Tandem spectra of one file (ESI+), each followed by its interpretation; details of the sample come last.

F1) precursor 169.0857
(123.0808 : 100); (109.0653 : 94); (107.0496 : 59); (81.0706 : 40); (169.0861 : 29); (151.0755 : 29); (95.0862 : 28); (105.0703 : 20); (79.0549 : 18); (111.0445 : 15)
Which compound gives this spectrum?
The ion is C9H13O3+.
Peak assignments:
- m/z 79.0549 C6H7+ (C3H6O3 lost)
- m/z 81.0706 C6H9+ (C3H4O3 lost)
- m/z 95.0862 C7H11+ (C2H2O3 lost)
- m/z 105.0703 C8H9+ (CH2O2 + H2O lost)
- m/z 107.0496 C7H7O+ (C2H6O2 lost)
- m/z 109.0653 C7H9O+ (C2H4O2 lost)
- m/z 111.0445 C6H7O2+ (C3H6O lost)
- m/z 123.0808 C8H11O+ (CH2O2 lost)
- m/z 151.0755 C9H11O2+ (H2O lost)
- m/z 169.0861 C9H13O3+ precursor
Possible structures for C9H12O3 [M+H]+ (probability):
- 3-methyl-2-(3-oxobutyl)-2H-furan-5-one, CC(=O)CCC1OC(=O)C=C1C (0.18)
- Epoxyoxophorone, CC1(C)CC(=O)C2OC2(C)C1=O (0.04)
- 2-(3-oxobutyl)cyclopentane-1,3-dione, CC(=O)CCC1C(=O)CCC1=O (0.03)
- CC(=O)CCC1=C(C)COC1=O (in silico) (0.03)
- other (0.72)

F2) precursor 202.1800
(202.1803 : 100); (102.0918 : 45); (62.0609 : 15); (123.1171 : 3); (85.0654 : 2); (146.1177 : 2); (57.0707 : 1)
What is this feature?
C11H23NO2, seen as [M+H]+. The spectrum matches 4-Hydroxy-1-(2-hydroxyethyl)-2,2,6,6-tetramethylpiperidine, CC1(C)CC(O)CC(C)(C)N1CCO (MSI level 2). Regioisomers cannot be ruled out by MS2.
Peak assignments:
- m/z 62.0609 C2H8NO+
- m/z 85.0654 C5H9O+
- m/z 102.0918 C5H12NO+
- m/z 123.1171 C9H15+ (C2H9NO2 lost)
- m/z 146.1177 C7H16NO2+ (C4H8 lost)
- m/z 202.1803 C11H24NO2+ precursor

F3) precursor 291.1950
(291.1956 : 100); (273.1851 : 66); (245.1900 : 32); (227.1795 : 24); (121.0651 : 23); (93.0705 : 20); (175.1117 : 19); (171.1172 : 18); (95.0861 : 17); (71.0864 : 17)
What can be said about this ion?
The ion is C18H27O3+.
Peak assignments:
- m/z 71.0864 C5H11+
- m/z 93.0705 C7H9+
- m/z 95.0861 C7H11+
- m/z 121.0651 C8H9O+
- m/z 171.1172 C13H15+
- m/z 175.1117 C12H15O+
- m/z 227.1795 C17H23+ (CH2O2 + H2O lost)
- m/z 245.1900 C17H25O+ (CH2O2 lost)
- m/z 273.1851 C18H25O2+ (H2O lost)
- m/z 291.1956 C18H27O3+ precursor
Possible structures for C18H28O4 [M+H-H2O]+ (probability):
- CCCCCC1=C(C=CC(O)CCCCC(=O)O)C(=O)CC1 (0.06)
- CCCCCC1C(=O)C=CC1C=CC(O)CCCCC(=O)O (0.05)
- CCCCCC(O)C=CC1C(=O)C=CC1CCCCC(=O)O (0.05)
- other (0.84)

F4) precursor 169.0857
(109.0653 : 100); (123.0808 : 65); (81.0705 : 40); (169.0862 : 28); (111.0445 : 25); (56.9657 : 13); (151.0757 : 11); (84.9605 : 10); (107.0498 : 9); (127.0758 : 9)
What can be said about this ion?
C9H13O3+; most likely C9H12O3 as [M+H]+. No structure assigned.
Peak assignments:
- m/z 81.0705 C6H9+ (C3H4O3 lost)
- m/z 107.0498 C7H7O+ (C2H6O2 lost)
- m/z 109.0653 C7H9O+ (C2H4O2 lost)
- m/z 111.0445 C6H7O2+ (C3H6O lost)
- m/z 123.0808 C8H11O+ (CH2O2 lost)
- m/z 127.0758 C7H11O2+ (C2H2O lost)
- m/z 151.0757 C9H11O2+ (H2O lost)
- m/z 169.0862 C9H13O3+ precursor
Possible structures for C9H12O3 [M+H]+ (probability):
- 3-methyl-2-(3-oxobutyl)-2H-furan-5-one, CC(=O)CCC1OC(=O)C=C1C (0.18)
- 3,5-dimethyl-5-(2-oxopropyl)furan-2-one, CC(=O)CC1(C)C=C(C)C(=O)O1 (0.14)
- CC(=O)CCC1=C(C)COC1=O (in silico) (0.07)
- CC(=O)CC1OC(=O)C(C)=C1C (in silico) (0.03)
- other (0.58)

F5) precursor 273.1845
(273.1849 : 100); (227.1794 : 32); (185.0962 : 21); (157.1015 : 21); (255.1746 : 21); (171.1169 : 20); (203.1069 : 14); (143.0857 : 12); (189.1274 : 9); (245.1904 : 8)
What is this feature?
The ion is C18H25O2+.
Peak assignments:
- m/z 143.0857 C11H11+
- m/z 157.1015 C12H13+
- m/z 171.1169 C13H15+
- m/z 185.0962 C13H13O+ (C5H12O lost)
- m/z 189.1274 C13H17O+ (C5H8O lost)
- m/z 203.1069 C13H15O2+ (C5H10 lost)
- m/z 227.1794 C17H23+ (CH2O2 lost)
- m/z 245.1904 C17H25O+ (CO lost)
- m/z 255.1746 C18H23O+ (H2O lost)
- m/z 273.1849 C18H25O2+ precursor

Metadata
Mass spectrometer: Q Exactive
Preparation in this study: Chemical standards in plate wells, analysed by LC-MS/MS on a Q Exactive.
Sample metadata: run type: standard; method: Q Exactive, re-run after instrument repair; material: chemical standards (plate 2)
Project: MSMS-Chooser - GNPS00002 CORRECT
Accession: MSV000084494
